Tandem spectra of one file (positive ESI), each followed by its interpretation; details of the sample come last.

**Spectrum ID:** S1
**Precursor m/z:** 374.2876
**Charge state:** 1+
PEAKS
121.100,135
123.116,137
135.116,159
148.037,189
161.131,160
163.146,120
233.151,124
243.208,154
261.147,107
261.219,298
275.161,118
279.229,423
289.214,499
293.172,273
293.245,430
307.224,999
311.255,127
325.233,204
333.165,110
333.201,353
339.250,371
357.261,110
C20H40NO5+; most likely C20H36O5 as [M+NH4]+. No structure assigned. Estimated probability 0.98. Observed at 564 s.
Assigned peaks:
  121.100 = C9H13+
  123.116 = C9H15+
  135.116 = C10H15+
  161.131 = C12H17+
  163.146 = C12H19+
  243.208 = C18H27+
  261.219 = C18H29O+
  279.229 = C18H31O2+ (C2H9NO3 lost)
  289.214 = C19H29O2+ (CH11NO3 lost)
  293.245 = C19H33O2+ (CH7NO3 lost)
  307.224 = C19H31O3+ (CH9NO2 lost)
  311.255 = C19H35O3+ (CH5NO2 lost)
  325.233 = C19H33O4+ (CH7NO lost)
  339.250 = C20H35O4+ (H2O + NH3 lost)
  357.261 = C20H37O5+ (NH3 lost)

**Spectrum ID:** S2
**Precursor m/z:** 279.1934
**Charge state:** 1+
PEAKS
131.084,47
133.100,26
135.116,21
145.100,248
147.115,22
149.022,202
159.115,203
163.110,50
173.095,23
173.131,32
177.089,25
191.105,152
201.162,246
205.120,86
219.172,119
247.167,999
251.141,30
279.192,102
Ion formula C17H27O3+; adduct and structure open. Estimated probability 1.00. Observed at 571 s.
Assigned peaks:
  131.084 = C10H11+
  145.100 = C11H13+
  159.115 = C12H15+
  163.110 = C11H15O+
  191.105 = C12H15O2+ (C5H12O lost)
  201.162 = C15H21+ (C2H6O3 lost)
  205.120 = C13H17O2+ (C4H10O lost)
  219.172 = C15H23O+ (C2H4O2 lost)
  247.167 = C16H23O2+ (CH4O lost)
  279.192 = precursor

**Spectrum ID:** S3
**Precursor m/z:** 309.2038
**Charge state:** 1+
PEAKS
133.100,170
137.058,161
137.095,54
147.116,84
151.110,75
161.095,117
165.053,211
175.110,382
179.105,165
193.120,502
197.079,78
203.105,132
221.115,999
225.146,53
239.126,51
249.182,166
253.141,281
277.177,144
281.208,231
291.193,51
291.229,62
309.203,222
Ion formula C18H29O4+; adduct and structure open. Estimated probability 0.99. Observed at 568 s.
Assigned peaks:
  133.100 = C10H13+
  137.058 = C8H9O2+
  137.095 = C9H13O+
  147.116 = C11H15+
  151.110 = C10H15O+
  161.095 = C11H13O+
  165.053 = C9H9O3+
  175.110 = C12H15O+
  179.105 = C11H15O2+
  193.120 = C12H17O2+
  197.079 = C10H13O4+
  221.115 = C13H17O3+ (C5H12O lost)
  225.146 = C13H21O3+ (C5H8O lost)
  239.126 = C13H19O4+ (C5H10 lost)
  249.182 = C16H25O2+ (C2H4O2 lost)
  253.141 = C14H21O4+ (C4H8 lost)
  277.177 = C17H25O3+ (CH4O lost)
  281.208 = C17H29O3+ (CO lost)
  291.193 = C18H27O3+ (H2O lost)
  309.203 = precursor

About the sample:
Listed for the study as a whole: Synechococcus, environmental samples
MS platform: Orbitrap Fusion
Preparation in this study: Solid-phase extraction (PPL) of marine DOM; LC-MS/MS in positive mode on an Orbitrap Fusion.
Method: positive mode MS2, Orbitrap Fusion
Material: algal extract diluted in marine DOM
Title: DOM Interlab-LCMS 2021 - lab20
Repository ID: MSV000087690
